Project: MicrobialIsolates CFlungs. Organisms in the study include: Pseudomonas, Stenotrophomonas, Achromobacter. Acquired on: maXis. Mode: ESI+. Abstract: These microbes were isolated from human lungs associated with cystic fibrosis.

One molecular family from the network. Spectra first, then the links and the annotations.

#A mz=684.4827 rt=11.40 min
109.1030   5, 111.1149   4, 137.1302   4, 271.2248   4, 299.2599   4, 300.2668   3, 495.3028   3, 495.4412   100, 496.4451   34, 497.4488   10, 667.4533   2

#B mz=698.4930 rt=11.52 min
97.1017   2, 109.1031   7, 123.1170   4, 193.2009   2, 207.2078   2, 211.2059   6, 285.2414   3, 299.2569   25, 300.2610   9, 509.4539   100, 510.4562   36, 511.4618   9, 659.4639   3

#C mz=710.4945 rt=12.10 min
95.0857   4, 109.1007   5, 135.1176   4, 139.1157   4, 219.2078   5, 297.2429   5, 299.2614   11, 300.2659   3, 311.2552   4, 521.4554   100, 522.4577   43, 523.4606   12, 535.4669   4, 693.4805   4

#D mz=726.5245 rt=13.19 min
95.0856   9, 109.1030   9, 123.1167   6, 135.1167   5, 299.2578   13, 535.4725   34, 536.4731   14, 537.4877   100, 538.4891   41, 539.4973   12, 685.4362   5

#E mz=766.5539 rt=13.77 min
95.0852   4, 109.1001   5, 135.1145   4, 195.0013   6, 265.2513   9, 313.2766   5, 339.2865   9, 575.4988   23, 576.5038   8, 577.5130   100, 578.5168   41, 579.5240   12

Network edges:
E - D: 40.0294 (+C3H4)
D - C: 16.0300 (+CH4)
C - B: 12.0015 (+C)
C - A: 26.0118 (+C2H2)

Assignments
D: [M+NH4]+ of PG 31:0, C37H73O10P (rule-based lipid annotation). Sum composition; the individual chains are not resolved.
E: Peaks explained: 339.2865 C21H39O3+, 265.2513 C18H33O+, 109.1001 C8H13+. The ion is C40H81NO10P+. Likely class: Glycerophospholipids.
C: [M+NH4]+ of PG 30:1, C36H69O10P (rule-based lipid annotation). Only the total of carbons and double bonds is known.
B: Likely formula C35H69O10P ([M+NH4]+, ion C35H73NO10P+). Likely class: Glycerophospholipids.
A: Lipid: PG 28:0 (C34H67O10P, [M+NH4]+). Only the total of carbons and double bonds is known.
